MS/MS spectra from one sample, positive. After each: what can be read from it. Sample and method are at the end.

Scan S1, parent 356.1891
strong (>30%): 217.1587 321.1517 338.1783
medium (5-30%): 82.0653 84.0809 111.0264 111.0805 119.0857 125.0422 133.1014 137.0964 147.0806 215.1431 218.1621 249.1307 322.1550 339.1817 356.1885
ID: The ion is C18H30NO4S+. Confidence 0.93. Elutes at 2.7 min.
Annotated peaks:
- 82.0653: C5H8N+
- 84.0809: C5H10N+
- 111.0264: C6H7S+
- 111.0805: C7H11O+
- 119.0857: C9H11+
- 125.0422: C7H9S+
- 133.1014: C10H13+
- 137.0964: C9H13O+
- 147.0806: C10H11O+
- 215.1431: C15H19O+
- 217.1587: C15H21O+
- 249.1307: C15H21OS+
- 321.1517: C18H25O3S+
- 338.1783: C18H28NO3S+
- 356.1885: C18H30NO4S+ precursor

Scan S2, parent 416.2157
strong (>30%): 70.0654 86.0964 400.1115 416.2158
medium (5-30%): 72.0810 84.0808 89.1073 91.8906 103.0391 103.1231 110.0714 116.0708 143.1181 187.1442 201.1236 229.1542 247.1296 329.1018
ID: C20H31N3NaO5+; most likely C20H31N3O5 as [M+Na]+. No structure assigned. This ion alone may not settle the call. Confidence 0.91. Elutes at 2.7 min.
Annotated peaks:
- 70.0654: C4H8N+
- 72.0810: C4H10N+
- 84.0808: C5H10N+
- 86.0964: C5H12N+
- 89.1073: C4H13N2+
- 103.0391: C4H7O3+
- 103.1231: C5H15N2+
- 110.0714: C5H8N3+
- 116.0708: C5H10NO2+
- 143.1181: C7H15N2O+
- 187.1442: C9H19N2O2+
- 201.1236: C9H17N2O3+
- 229.1542: C11H21N2O3+
- 247.1296: C10H19N2O5+
- 416.2158: C20H31N3NaO5+ precursor

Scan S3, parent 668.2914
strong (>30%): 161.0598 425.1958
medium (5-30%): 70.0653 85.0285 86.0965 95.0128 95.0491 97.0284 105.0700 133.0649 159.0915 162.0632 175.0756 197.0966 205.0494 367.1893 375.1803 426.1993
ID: C32H46NO14+; most likely C32H42O14 as [M+NH4]+. No structure assigned. Confidence 0.97. Elutes at 2.8 min.
Annotated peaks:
- 85.0285: C4H5O2+
- 95.0128: C5H3O2+
- 95.0491: C6H7O+
- 97.0284: C5H5O2+
- 105.0700: C8H9+
- 133.0649: C9H9O+
- 161.0598: C10H9O2+
- 175.0756: C11H11O2+
- 197.0966: C14H13O+
- 205.0494: C11H9O4+
- 375.1803: C21H27O6+
- 425.1958: C25H29O6+
Structure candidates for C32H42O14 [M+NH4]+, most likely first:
- CC1(C)OC2CC(=O)OCC23C1CC(=O)C1(C)C3CCC(C)(C(OC2OC(CO)C(O)C(O)C2O)c2ccoc2)C12OC2C(=O)O, p=0.47
- Ichangin 4-glucoside, CC(C)(O)C1CC(=O)C2(C)C(CCC3(C)C(c4ccoc4)OC(=O)C4OC432)C12COC(=O)CC2OC1OC(CO)C(O)C(O)C1O, p=0.08
- CC(C)(OC1OC(CO)C(O)C(O)C1O)C1CC(=O)C2(C)C(CCC3(C)C(c4ccoc4)OC(=O)C4OC432)C12COC(=O)CC2O, p=0.03
- other, p=0.42

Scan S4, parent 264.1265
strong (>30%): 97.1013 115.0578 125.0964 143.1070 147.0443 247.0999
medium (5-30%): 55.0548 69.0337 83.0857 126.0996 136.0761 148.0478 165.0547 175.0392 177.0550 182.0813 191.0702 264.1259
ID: The ion is C11H22NO4S+. Likely class: Carboxylic acids and derivatives. Confidence 1.00. Elutes at 2.9 min.
Annotated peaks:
- 55.0548: C4H7+
- 69.0337: C4H5O+
- 83.0857: C6H11+
- 97.1013: C7H13+
- 115.0578: C6H11S+
- 125.0964: C8H13O+
- 136.0761: C8H10NO+
- 143.1070: C8H15O2+
- 182.0813: C9H12NO3+
- 247.0999: C11H19O4S+
- 264.1259: C11H22NO4S+ precursor

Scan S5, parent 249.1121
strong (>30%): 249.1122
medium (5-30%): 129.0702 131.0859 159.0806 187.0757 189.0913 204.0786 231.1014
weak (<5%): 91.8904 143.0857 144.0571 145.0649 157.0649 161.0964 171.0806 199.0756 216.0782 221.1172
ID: The ion is C14H17O4+. Confidence 1.00. Elutes at 2.8 min.
Annotated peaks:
- 129.0702: C10H9+
- 131.0859: C10H11+
- 143.0857: C11H11+
- 144.0571: C10H8O+•
- 145.0649: C10H9O+
- 157.0649: C11H9O+
- 159.0806: C11H11O+
- 161.0964: C11H13O+
- 171.0806: C12H11O+
- 187.0757: C12H11O2+
- 189.0913: C12H13O2+
- 199.0756: C13H11O2+
- 204.0786: C12H12O3+•
- 216.0782: C13H12O3+•
- 221.1172: C13H17O3+
- 231.1014: C14H15O3+
- 249.1122: C14H17O4+ precursor

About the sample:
Organism: Homo sapiens
Instrument: Q Exactive
Study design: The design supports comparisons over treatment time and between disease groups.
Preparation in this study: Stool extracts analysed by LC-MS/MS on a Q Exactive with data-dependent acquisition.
Material: feces
Time: week 0
Clinical group: inflammatory bowel disease
Data set: Untargeted Metabolomics Samples UCSD
MassIVE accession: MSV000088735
